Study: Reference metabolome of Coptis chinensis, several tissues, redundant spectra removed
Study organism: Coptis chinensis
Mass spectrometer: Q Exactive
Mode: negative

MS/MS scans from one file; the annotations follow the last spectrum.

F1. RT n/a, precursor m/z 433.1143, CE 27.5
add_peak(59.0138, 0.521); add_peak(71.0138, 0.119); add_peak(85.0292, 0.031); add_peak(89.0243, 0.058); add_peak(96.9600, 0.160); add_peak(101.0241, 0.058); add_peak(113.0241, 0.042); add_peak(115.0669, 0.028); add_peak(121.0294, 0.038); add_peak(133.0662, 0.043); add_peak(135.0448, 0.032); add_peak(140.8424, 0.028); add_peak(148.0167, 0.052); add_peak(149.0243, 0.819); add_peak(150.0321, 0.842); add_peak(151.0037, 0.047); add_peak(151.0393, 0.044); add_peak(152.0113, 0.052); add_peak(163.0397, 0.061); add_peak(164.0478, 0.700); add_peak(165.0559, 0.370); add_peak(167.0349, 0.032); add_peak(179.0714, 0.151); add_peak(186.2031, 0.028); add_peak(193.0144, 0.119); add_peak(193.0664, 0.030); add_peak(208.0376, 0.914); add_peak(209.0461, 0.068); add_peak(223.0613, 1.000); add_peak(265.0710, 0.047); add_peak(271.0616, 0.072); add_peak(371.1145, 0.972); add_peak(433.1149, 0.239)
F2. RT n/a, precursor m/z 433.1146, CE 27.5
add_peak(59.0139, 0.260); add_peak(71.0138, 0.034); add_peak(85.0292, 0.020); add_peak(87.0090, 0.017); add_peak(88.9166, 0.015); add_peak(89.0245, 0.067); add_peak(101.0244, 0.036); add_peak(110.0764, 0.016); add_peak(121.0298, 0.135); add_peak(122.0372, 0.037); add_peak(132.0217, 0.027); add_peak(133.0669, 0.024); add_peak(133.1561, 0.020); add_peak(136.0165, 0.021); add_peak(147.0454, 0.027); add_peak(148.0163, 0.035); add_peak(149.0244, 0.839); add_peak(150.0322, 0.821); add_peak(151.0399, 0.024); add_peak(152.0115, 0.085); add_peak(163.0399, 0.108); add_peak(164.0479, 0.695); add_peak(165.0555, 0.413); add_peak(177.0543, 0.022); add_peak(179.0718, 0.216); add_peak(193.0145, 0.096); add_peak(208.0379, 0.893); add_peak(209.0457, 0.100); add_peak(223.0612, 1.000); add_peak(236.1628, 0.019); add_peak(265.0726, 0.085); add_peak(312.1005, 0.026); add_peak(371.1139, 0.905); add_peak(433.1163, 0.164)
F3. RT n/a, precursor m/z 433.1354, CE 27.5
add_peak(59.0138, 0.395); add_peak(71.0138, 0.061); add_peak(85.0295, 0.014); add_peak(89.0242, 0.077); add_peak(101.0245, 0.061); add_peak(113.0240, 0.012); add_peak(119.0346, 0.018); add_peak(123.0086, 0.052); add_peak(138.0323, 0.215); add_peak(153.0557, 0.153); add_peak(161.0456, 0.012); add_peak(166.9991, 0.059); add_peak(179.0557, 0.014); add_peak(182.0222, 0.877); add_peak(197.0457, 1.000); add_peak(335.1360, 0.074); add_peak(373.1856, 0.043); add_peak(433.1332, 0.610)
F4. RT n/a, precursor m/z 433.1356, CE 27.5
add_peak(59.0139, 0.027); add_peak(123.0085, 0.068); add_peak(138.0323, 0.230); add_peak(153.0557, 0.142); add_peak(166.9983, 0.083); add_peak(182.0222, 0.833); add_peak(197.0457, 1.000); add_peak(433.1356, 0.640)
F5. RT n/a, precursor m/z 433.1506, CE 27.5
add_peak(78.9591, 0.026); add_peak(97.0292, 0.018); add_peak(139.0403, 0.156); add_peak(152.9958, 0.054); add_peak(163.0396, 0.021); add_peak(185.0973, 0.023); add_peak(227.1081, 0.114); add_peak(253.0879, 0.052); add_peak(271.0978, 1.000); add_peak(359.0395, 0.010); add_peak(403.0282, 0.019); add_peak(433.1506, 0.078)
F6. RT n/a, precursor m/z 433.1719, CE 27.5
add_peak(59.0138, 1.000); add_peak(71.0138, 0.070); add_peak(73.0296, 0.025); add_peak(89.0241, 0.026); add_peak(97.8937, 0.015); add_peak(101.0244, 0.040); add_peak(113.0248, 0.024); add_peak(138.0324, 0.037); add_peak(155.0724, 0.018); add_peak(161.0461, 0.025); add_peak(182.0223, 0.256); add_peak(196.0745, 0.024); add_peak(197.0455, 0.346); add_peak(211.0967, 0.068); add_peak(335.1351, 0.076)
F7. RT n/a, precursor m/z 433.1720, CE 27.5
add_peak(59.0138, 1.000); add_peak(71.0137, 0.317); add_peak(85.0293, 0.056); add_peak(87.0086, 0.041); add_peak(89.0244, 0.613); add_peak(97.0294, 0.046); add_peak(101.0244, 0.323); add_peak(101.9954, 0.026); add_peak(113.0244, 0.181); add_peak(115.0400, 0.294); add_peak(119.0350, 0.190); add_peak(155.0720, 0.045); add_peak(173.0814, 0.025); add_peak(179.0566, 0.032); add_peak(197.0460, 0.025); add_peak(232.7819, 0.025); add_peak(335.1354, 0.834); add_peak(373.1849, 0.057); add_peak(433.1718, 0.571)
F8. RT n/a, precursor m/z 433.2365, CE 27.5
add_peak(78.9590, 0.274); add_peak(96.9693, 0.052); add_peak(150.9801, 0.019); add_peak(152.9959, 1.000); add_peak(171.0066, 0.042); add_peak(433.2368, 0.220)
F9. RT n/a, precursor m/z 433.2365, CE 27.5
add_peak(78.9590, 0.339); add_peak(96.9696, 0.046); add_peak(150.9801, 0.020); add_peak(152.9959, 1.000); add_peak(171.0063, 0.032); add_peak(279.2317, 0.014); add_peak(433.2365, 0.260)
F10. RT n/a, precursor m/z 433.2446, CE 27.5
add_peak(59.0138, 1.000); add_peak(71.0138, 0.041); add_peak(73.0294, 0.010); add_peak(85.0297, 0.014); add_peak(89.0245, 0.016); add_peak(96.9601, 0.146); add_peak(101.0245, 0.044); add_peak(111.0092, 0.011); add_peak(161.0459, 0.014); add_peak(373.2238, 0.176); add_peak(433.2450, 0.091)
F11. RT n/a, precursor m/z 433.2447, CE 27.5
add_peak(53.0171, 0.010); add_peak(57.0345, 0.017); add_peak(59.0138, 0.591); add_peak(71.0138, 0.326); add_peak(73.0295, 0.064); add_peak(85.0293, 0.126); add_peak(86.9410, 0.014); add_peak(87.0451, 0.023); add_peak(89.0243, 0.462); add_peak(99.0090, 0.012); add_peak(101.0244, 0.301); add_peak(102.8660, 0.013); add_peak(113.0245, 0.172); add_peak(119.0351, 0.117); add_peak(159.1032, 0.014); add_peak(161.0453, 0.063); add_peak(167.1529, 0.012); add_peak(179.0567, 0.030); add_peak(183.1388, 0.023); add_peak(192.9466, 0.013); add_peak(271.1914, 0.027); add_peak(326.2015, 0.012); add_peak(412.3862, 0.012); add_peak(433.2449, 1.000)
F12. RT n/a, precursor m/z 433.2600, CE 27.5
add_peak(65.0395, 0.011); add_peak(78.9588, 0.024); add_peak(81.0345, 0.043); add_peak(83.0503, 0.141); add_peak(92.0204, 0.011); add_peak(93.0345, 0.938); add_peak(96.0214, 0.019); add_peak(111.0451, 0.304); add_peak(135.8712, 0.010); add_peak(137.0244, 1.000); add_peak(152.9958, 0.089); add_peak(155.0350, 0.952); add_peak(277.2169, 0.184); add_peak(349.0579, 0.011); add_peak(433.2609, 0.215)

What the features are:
F1 (433.1143): Ion C21H21O10-, likely [M-H]- of C21H22O10; structure open.
Annotated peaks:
59.0138 C2H3O2-
71.0138 C3H3O2-
89.0243 C3H5O3-
101.0241 C4H5O3-
113.0241 C5H5O3-
133.0662 C9H9O-
149.0243 C8H5O3-
150.0321 C8H6O3-•
151.0393 C8H7O3-
163.0397 C9H7O3-
164.0478 C9H8O3-•
165.0559 C9H9O3-
179.0714 C10H11O3-
193.0144 C9H5O5-
208.0376 C10H8O5-•
209.0461 C10H9O5-
223.0613 C11H11O5-
265.0710 C13H13O6-
271.0616 C15H11O5-
371.1145 C20H19O7- loss of CH2O3
433.1149 C21H21O10- (precursor)
F2 (433.1146): Ion C21H21O10-, likely [M-H]- of C21H22O10; structure open.
Annotated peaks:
59.0139 C2H3O2-
89.0245 C3H5O3-
121.0298 C7H5O2-
149.0244 C8H5O3-
150.0322 C8H6O3-•
163.0399 C9H7O3-
164.0479 C9H8O3-•
165.0555 C9H9O3-
179.0718 C10H11O3-
193.0145 C9H5O5-
208.0379 C10H8O5-•
209.0457 C10H9O5-
223.0612 C11H11O5-
265.0726 C13H13O6-
371.1139 C20H19O7- loss of CH2O3
433.1163 C21H21O10- (precursor)
F3 (433.1354): Ion formula C18H25O12-; adduct and structure open.
Annotated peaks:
59.0138 C2H3O2-
71.0138 C3H3O2-
89.0242 C3H5O3-
101.0245 C4H5O3-
138.0323 C7H6O3-•
153.0557 C8H9O3-
182.0222 C8H6O5-•
197.0457 C9H9O5-
335.1360 C14H23O9- loss of C4H2O3
433.1332 C18H25O12- (precursor)
F4 (433.1356): Ion C18H25O12-, likely [M-H]- of C18H26O12; structure open.
Possible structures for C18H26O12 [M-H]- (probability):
COc1cc(C(=O)OCC(O)COC2OC(CO)C(O)C(O)C2O)cc(OC)c1O (in silico), p=0.10
COc1cc(C(=O)O)cc(OC)c1OC(CO)COC1OC(CO)C(O)C(O)C1O (in silico), p=0.04
not listed, p=0.86
Annotated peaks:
138.0323 C7H6O3-•
153.0557 C8H9O3-
182.0222 C8H6O5-•
197.0457 C9H9O5-
433.1356 C18H25O12- (precursor)
F5 (433.1506): Ion C22H25O9-, likely [M-H]- of C22H26O9; structure open. Likely class: Flavonoids.
Possible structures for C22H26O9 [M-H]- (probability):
Cc1c(OC2OC(CO)C(O)C(O)C2O)cc(O)c(C(=O)CCc2ccccc2)c1O (in silico), p=0.08
Cc1c(O)cc(OC2OC(CO)C(O)C(O)C2O)c(C(=O)CCc2ccccc2)c1O (in silico), p=0.03
not listed, p=0.89
Annotated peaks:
139.0403 C7H7O3-
227.1081 C15H15O2-
253.0879 C16H13O3-
271.0978 C16H15O4-
433.1506 C22H25O9- (precursor)
F6 (433.1719): Ion formula C19H29O11-; adduct and structure open.
Annotated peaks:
59.0138 C2H3O2-
71.0138 C3H3O2-
101.0244 C4H5O3-
182.0223 C8H6O5-•
197.0455 C9H9O5-
335.1351 C14H23O9- loss of C5H6O2
F7 (433.1720): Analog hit: 2-(4-Methoxyphenyl)ethyl 6-O-alpha-L-arabinopyranosyl-beta-D-glucopyranoside | COc1ccc(CCOC2OC(COC3OCC(O)C(O)C3O)C(O)C(O)C2O)cc1 | [M-H]- | delta -12.0000 | -C. 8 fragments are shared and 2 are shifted. Formula C19H30O11, [M-H]-. The link is tentative.
Annotated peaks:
59.0138 C2H3O2-
71.0137 C3H3O2-
85.0293 C4H5O2-
87.0086 C3H3O3-
89.0244 C3H5O3-
97.0294 C5H5O2-
101.0244 C4H5O3-
113.0244 C5H5O3-
119.0350 C4H7O4-
179.0566 C6H11O6-
433.1718 C19H29O11- (precursor)
F8 (433.2365): Ion C21H38O7P-, likely [M-H]- of C21H39O7P; structure open. Likely class: Glycerophospholipids.
Annotated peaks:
78.9590 O3P-
96.9693 H2O4P-
152.9959 C3H6O5P-
171.0066 C3H8O6P-
433.2368 C21H38O7P- (precursor)
F9 (433.2365): Ion C21H38O7P-, likely [M-H]- of C21H39O7P; structure open. Likely class: Glycerophospholipids.
Annotated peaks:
78.9590 O3P-
96.9696 H2O4P-
152.9959 C3H6O5P-
433.2365 C21H38O7P- (precursor)
F10 (433.2446): Ion formula C21H37O9-; adduct and structure open.
Annotated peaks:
59.0138 C2H3O2-
71.0138 C3H3O2-
101.0245 C4H5O3-
373.2238 C19H33O7- loss of C2H4O2
433.2450 C21H37O9- (precursor)
F11 (433.2447): Ion formula C21H37O9-; adduct and structure open.
Annotated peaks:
59.0138 C2H3O2-
71.0138 C3H3O2-
73.0295 C3H5O2-
85.0293 C4H5O2-
89.0243 C3H5O3-
101.0244 C4H5O3-
113.0245 C5H5O3-
119.0351 C4H7O4-
161.0453 C6H9O5-
179.0567 C6H11O6-
271.1914 C15H27O4-
433.2449 C21H37O9- (precursor)
F12 (433.2600): Ion C25H37O6-, likely [M-H]- of C25H38O6; structure open.
Annotated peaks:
81.0345 C5H5O-
83.0503 C5H7O-
93.0345 C6H5O-
111.0451 C6H7O2-
137.0244 C7H5O3-
155.0350 C7H7O4-
277.2169 C18H29O2-
433.2609 C25H37O6- (precursor)
